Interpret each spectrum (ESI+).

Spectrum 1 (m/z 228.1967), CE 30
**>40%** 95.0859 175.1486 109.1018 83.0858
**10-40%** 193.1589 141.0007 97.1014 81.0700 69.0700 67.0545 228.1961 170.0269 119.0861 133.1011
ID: The ion is C13H26NO2+. Likely class: Fatty Acyls. tR 14.4 min.
Peaks: m/z 228.1961 C13H26NO2+ (precursor); m/z 193.1589 C13H21O+ (H2O + NH3 lost); m/z 175.1486 C13H19+ (2 H2O + NH3 lost); m/z 133.1011 C10H13+ (C3H13NO2 lost); m/z 119.0861 C9H11+; m/z 109.1018 C8H13+; m/z 97.1014 C7H13+; m/z 95.0859 C7H11+; m/z 83.0858 C6H11+; m/z 81.0700 C6H9+; m/z 69.0700 C5H9+; m/z 67.0545 C5H7+

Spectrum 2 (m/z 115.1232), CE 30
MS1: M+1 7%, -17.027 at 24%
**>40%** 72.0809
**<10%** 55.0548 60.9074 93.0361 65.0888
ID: The ion is C6H15N2+. tR 14.4 min.
Peaks: m/z 72.0809 C4H10N+ (C2H5N lost); m/z 55.0548 C4H7+ (C2H8N2 lost)

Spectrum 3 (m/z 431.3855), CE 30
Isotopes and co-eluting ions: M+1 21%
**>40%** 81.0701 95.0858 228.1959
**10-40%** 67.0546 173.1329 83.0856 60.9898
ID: The ion is best explained as C24H51N2O4+. tR 14.4 min.
Peaks: m/z 228.1959 C13H26NO2+; m/z 173.1329 C13H17+; m/z 95.0858 C7H11+; m/z 83.0856 C6H11+; m/z 81.0701 C6H9+; m/z 67.0546 C5H7+

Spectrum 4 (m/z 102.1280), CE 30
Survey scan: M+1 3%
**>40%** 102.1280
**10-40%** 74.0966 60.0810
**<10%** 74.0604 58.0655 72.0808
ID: The ion is C6H16N+. Likely class: Organonitrogen compounds. tR 14.4 min.
Peaks: m/z 102.1280 C6H16N+ (precursor); m/z 74.0966 C4H12N+ (C2H4 lost); m/z 72.0808 C4H10N+ (C2H6 lost); m/z 60.0810 C3H10N+ (C3H6 lost); m/z 58.0655 C3H8N+ (C3H8 lost)

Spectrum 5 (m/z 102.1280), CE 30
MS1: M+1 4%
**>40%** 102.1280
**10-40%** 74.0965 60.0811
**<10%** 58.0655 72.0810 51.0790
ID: The ion is C6H16N+. Likely class: Organonitrogen compounds. tR 14.4 min.
Peaks: m/z 102.1280 C6H16N+ (precursor); m/z 74.0965 C4H12N+ (C2H4 lost); m/z 72.0810 C4H10N+ (C2H6 lost); m/z 60.0811 C3H10N+ (C3H6 lost); m/z 58.0655 C3H8N+ (C3H8 lost)

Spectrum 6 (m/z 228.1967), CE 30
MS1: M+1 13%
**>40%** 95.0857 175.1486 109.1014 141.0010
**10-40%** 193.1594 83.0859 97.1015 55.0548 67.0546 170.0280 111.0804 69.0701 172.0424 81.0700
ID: The ion is C13H26NO2+. tR 14.4 min.
Peaks: m/z 193.1594 C13H21O+ (H2O + NH3 lost); m/z 175.1486 C13H19+ (2 H2O + NH3 lost); m/z 111.0804 C7H11O+; m/z 109.1014 C8H13+; m/z 97.1015 C7H13+; m/z 95.0857 C7H11+; m/z 83.0859 C6H11+; m/z 81.0700 C6H9+; m/z 69.0701 C5H9+; m/z 67.0546 C5H7+; m/z 55.0548 C4H7+

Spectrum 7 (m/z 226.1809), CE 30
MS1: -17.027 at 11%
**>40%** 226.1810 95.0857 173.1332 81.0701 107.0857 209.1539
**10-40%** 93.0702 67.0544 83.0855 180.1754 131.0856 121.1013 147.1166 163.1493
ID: The ion is C13H24NO2+. tR 14.4 min.
Peaks: m/z 226.1810 C13H24NO2+ (precursor); m/z 209.1539 C13H21O2+ (NH3 lost); m/z 180.1754 C12H22N+ (CH2O2 lost); m/z 173.1332 C13H17+ (2 H2O + NH3 lost); m/z 163.1493 C12H19+ (CH5NO2 lost); m/z 147.1166 C11H15+ (C2H9NO2 lost); m/z 131.0856 C10H11+ (C3H13NO2 lost); m/z 121.1013 C9H13+; m/z 107.0857 C8H11+; m/z 95.0857 C7H11+; m/z 93.0702 C7H9+; m/z 83.0855 C6H11+; m/z 81.0701 C6H9+; m/z 67.0544 C5H7+

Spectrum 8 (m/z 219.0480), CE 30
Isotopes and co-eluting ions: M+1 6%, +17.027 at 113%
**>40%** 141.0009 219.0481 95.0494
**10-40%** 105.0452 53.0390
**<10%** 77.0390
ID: Likely formula C12H10O2S ([M+H]+, ion C12H11O2S+). Likely class: Benzene and substituted derivatives. tR 14.4 min.
Peaks: m/z 219.0481 C12H11O2S+ (precursor); m/z 141.0009 C6H5O2S+ (C6H6 lost); m/z 95.0494 C6H7O+; m/z 77.0390 C6H5+; m/z 53.0390 C4H5+
Candidates for C12H10O2S [M+H]+, with the chance of each: Diphenylsulfone, O=S(=O)(c1ccccc1)c1ccccc1, p=0.47; not listed, p=0.53

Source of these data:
MS platform: Thermo Q Exactive Plus Orbitrap
Method: HILIC, positive mode
Run type: pooled QC
Sample: material: Jejunum
Data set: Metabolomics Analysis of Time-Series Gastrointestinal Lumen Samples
